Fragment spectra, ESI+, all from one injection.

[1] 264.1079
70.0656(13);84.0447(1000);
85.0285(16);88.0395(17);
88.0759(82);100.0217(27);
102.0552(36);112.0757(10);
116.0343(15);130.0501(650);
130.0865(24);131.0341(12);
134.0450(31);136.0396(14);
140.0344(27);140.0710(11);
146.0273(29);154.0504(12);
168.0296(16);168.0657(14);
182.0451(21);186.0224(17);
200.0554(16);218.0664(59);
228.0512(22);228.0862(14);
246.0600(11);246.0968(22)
C10H18NO7+; most likely C10H17NO7 as [M+H]+. No structure assigned. Observed at 224 s.
Peak assignments: 84.0447 = C4H6NO+ | 88.0759 = C4H10NO+ | 130.0501 = C5H8NO3+ | 218.0664 = C8H12NO6+ (C2H6O lost)

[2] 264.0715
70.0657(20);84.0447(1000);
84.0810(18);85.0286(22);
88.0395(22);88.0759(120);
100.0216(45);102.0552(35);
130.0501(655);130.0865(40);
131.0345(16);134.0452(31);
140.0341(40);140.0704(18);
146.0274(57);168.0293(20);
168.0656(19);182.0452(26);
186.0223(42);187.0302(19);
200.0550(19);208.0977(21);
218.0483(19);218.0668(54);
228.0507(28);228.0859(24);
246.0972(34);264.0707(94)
C9H14NO8+; most likely C9H13NO8 as [M+H]+. No structure assigned. Likely class: Carboxylic acids and derivatives. Observed at 225 s.
Peak assignments: 84.0447 = C4H6NO+ | 88.0759 = C4H10NO+ | 130.0501 = C5H8NO3+ | 140.0341 = C6H6NO3+ | 218.0668 = C8H12NO6+ (CH2O2 lost) | 264.0707 = C9H14NO8+ precursor

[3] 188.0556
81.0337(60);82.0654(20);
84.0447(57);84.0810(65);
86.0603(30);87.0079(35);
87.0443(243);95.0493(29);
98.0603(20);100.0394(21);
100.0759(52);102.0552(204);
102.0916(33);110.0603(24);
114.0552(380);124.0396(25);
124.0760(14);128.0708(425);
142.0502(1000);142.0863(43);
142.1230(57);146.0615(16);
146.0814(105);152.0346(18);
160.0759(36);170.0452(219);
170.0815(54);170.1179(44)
Ion formula C7H10NO5+; adduct and structure open. Likely class: Carboxylic acids and derivatives. Observed at 235 s.
Peak assignments: 81.0337 = C5H5O+ | 84.0447 = C4H6NO+ | 87.0443 = C4H7O2+ | 100.0759 = C5H10NO+ (C2O4 lost) | 102.0552 = C4H8NO2+ (C3H2O3 lost) | 114.0552 = C5H8NO2+ (C2H2O3 lost) | 142.0502 = C6H8NO3+ (CH2O2 lost) | 170.0452 = C7H8NO4+ (H2O lost)
Structure candidates for C7H9NO5 [M+H]+, most likely first: 0.22 Macpca, O=C(O)CC(=O)NC1(C(=O)O)CC1 | 0.78 not listed

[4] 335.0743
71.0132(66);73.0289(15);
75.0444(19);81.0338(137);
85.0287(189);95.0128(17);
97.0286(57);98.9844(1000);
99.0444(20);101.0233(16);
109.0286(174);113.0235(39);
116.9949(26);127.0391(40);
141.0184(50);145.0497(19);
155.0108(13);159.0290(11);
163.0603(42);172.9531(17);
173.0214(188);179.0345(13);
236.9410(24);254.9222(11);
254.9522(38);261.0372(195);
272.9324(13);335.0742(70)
C9H20O11P+; most likely C9H19O11P as [M+H]+. No structure assigned. Likely class: Glycerophospholipids. Observed at 238 s.
Peak assignments: 71.0132 = C3H3O2+ | 81.0338 = C5H5O+ | 85.0287 = C4H5O2+ | 97.0286 = C5H5O2+ | 98.9844 = H4O4P+ | 109.0286 = C6H5O2+ | 127.0391 = C6H7O3+ | 141.0184 = C6H5O4+ | 163.0603 = C6H11O5+ | 173.0214 = C3H10O6P+ | 261.0372 = C6H14O9P+ (C3H6O2 lost) | 335.0742 = C9H20O11P+ precursor
Structure candidates for C9H19O11P [M+H]+, most likely first: 0.39 Glycerylphosphoinositol, O=P(O)(OCC(O)CO)OC1C(O)C(O)C(O)C(O)C1O | 0.04 O=P(O)(OCC(O)CO)OC1OC(CO)C(O)C(O)C1O | 0.03 O=P(O)(OC(CO)CO)OC1C(O)C(O)C(O)C(O)C1O (in silico) | 0.54 not listed

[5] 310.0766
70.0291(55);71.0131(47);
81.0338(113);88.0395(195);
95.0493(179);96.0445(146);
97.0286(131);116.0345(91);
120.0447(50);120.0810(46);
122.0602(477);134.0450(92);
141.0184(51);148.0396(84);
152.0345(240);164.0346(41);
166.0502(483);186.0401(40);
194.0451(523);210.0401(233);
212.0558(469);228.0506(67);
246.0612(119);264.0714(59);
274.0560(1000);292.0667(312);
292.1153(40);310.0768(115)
Tentative composition C10H16NO10+. Observed at 242 s.
Peak assignments: 70.0291 = C3H4NO+ | 71.0131 = C3H3O2+ | 81.0338 = C5H5O+ | 88.0395 = C3H6NO2+ | 95.0493 = C6H7O+ | 96.0445 = C5H6NO+ | 97.0286 = C5H5O2+ | 116.0345 = C4H6NO3+ | 120.0447 = C7H6NO+ | 120.0810 = C8H10N+ | 122.0602 = C7H8NO+ | 134.0450 = C4H8NO4+ | 141.0184 = C6H5O4+ | 148.0396 = C8H6NO2+ | 152.0345 = C7H6NO3+ | 164.0346 = C8H6NO3+ | 166.0502 = C8H8NO3+ | 194.0451 = C9H8NO4+ | 210.0401 = C9H8NO5+ | 212.0558 = C9H10NO5+ (CH6O5 lost) | 228.0506 = C9H10NO6+ (CH6O4 lost) | 246.0612 = C9H12NO7+ (CH2O2 + H2O lost) | 264.0714 = C9H14NO8+ (CH2O2 lost) | 274.0560 = C10H12NO8+ (2 H2O lost) | 292.0667 = C10H14NO9+ (H2O lost) | 310.0768 = C10H16NO10+ precursor

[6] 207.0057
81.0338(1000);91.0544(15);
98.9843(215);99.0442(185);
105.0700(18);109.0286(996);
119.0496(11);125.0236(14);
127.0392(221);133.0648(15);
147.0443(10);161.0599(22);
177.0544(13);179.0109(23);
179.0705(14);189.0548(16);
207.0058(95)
Ion formula C6H8O6P+; adduct and structure open. Observed at 243 s.
Peak assignments: 81.0338 = C5H5O+ | 98.9843 = H4O4P+ | 99.0442 = C5H7O2+ | 109.0286 = C6H5O2+ (H3PO4 lost) | 127.0392 = C6H7O3+ (HPO3 lost) | 207.0058 = C6H8O6P+ precursor

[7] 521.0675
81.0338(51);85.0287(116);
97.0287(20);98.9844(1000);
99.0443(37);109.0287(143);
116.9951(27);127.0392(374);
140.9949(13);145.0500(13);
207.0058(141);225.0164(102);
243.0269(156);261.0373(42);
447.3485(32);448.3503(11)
Ion formula C12H27O18P2+; adduct and structure open. Likely class: Organooxygen compounds. Observed at 247 s.
Peak assignments: 81.0338 = C5H5O+ | 85.0287 = C4H5O2+ | 98.9844 = H4O4P+ | 109.0287 = C6H5O2+ | 127.0392 = C6H7O3+ | 207.0058 = C6H8O6P+ | 225.0164 = C6H10O7P+ | 243.0269 = C6H12O8P+ | 261.0373 = C6H14O9P+
Structure candidates for C6H13O9P [2M+H]+, most likely first: 0.38 Glucose 6-phosphate, O=P(O)(O)OCC1OC(O)C(O)C(O)C1O | 0.62 not listed

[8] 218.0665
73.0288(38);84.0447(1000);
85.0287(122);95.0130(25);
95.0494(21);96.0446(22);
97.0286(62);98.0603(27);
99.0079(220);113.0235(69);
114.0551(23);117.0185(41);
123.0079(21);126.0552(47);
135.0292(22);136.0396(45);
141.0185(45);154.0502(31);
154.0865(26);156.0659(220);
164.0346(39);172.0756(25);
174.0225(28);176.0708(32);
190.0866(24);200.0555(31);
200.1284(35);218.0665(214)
Ion formula C8H12NO6+; adduct and structure open. Observed at 249 s.
Peak assignments: 84.0447 = C4H6NO+ | 85.0287 = C4H5O2+ | 97.0286 = C5H5O2+ | 99.0079 = C4H3O3+ | 113.0235 = C5H5O3+ | 117.0185 = C4H5O4+ | 126.0552 = C6H8NO2+ (C2H4O4 lost) | 136.0396 = C7H6NO2+ (CH6O4 lost) | 141.0185 = C6H5O4+ (C2H7NO2 lost) | 156.0659 = C7H10NO3+ (CH2O3 lost) | 218.0665 = C8H12NO6+ precursor
Structure candidates, most likely first: 0.09 CC1=NC2C(O1)OC(C(=O)O)C(O)C2O as [M+H]+ | 0.06 C#CNC1OC(C(=O)O)C(O)C(O)C1O as [M+H]+ (in silico) | 0.03 N-acetyl-3,4,5,6-tetrahydroxyoxane-2-carboxamide, CC(=O)NC(=O)C1OC(O)C(O)C(O)C1O as [M+H-H2O]+ | 0.82 not listed

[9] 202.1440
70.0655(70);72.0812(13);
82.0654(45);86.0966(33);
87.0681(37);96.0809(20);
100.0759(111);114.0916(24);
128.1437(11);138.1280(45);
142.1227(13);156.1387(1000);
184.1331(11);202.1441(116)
C10H20NO3+; most likely C10H19NO3 as [M+H]+. No structure assigned. Likely class: Carboxylic acids and derivatives. Observed at 253 s.
Peak assignments: 70.0655 = C4H8N+ | 82.0654 = C5H8N+ | 100.0759 = C5H10NO+ | 138.1280 = C9H16N+ (CH2O2 + H2O lost) | 156.1387 = C9H18NO+ (CH2O2 lost) | 202.1441 = C10H20NO3+ precursor
Structure candidates for C10H19NO3 [M+H]+, most likely first: 0.08 CC(=O)C(C)NC(CC(C)C)C(=O)O (in silico) | 0.07 CCC(C)C(NC(C)C(C)=O)C(=O)O (in silico) | 0.85 not listed

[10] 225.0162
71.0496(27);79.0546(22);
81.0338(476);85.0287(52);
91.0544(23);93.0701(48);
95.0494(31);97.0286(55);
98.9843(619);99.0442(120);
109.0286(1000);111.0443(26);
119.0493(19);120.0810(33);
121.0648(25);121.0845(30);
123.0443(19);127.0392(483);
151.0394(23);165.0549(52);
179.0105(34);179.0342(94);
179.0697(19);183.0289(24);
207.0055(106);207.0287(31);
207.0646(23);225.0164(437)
Ion formula C6H10O7P+; adduct and structure open. Observed at 264 s.
Peak assignments: 81.0338 = C5H5O+ | 85.0287 = C4H5O2+ | 97.0286 = C5H5O2+ | 98.9843 = H4O4P+ | 99.0442 = C5H7O2+ | 109.0286 = C6H5O2+ | 127.0392 = C6H7O3+ (H3PO4 lost) | 207.0055 = C6H8O6P+ (H2O lost) | 225.0164 = C6H10O7P+ precursor
Structure candidates, most likely first: 0.06 O=P1(O)OCC2OC(O)C(O)C(O)C2O1 as [M+H-H2O]+ | 0.04 O=C1C=CC(C(O)COP(=O)(O)O)O1 as [M+H]+ | 0.04 O=C1COP(=O)(O)OCC(O)C(O)C1O as [M+H-H2O]+ | 0.86 not listed

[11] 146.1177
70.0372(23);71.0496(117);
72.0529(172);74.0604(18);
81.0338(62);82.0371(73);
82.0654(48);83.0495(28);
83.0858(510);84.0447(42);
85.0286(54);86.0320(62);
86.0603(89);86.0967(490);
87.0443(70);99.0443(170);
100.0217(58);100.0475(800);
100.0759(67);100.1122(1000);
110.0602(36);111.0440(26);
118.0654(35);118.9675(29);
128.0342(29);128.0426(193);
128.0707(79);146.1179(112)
Ion formula C7H16NO2+; adduct and structure open. Likely class: Carboxylic acids and derivatives. Observed at 264 s.
Peak assignments: 71.0496 = C4H7O+ (C3H9NO lost) | 82.0654 = C5H8N+ (C2H8O2 lost) | 83.0858 = C6H11+ (CH5NO2 lost) | 84.0447 = C4H6NO+ (C3H10O lost) | 86.0603 = C4H8NO+ (C3H8O lost) | 86.0967 = C5H12N+ (C2H4O2 lost) | 87.0443 = C4H7O2+ (C3H9N lost) | 100.0759 = C5H10NO+ (C2H6O lost) | 100.1122 = C6H14N+ (CH2O2 lost) | 146.1179 = C7H16NO2+ precursor

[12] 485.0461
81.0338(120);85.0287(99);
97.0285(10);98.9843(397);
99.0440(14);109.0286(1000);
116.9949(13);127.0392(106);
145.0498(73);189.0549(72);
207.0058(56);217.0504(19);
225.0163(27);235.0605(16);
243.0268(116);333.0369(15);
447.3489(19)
Ion formula C12H23O16P2+; adduct and structure open. Observed at 265 s.
Peak assignments: 81.0338 = C5H5O+ | 85.0287 = C4H5O2+ | 98.9843 = H4O4P+ | 109.0286 = C6H5O2+ | 127.0392 = C6H7O3+ | 145.0498 = C6H9O4+ | 189.0549 = C11H9O3+ | 207.0058 = C6H8O6P+ | 243.0268 = C6H12O8P+
Structure candidates for C12H24O17P2 [M+H-H2O]+, most likely first: 0.14 O=P(O)(O)OCC1OC(OC2C(COP(=O)(O)O)OC(O)C(O)C2O)C(O)C(O)C1O | 0.10 O=P(O)(O)OCC1OC(OP(=O)(O)OCC2OC(O)C(O)C(O)C2O)C(O)C(O)C1O | 0.76 not listed

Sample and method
Organism: Solanum lycopersicum
Mass spectrometer: Q Exactive
Preparation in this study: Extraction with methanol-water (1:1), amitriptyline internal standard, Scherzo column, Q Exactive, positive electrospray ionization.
This injection: material: Locular Tissue; extract: methanol-water (1:1); method: Scherzo column, positive ESI, Q Exactive
Study: Tomato Endophyte Positive Mode
Accession: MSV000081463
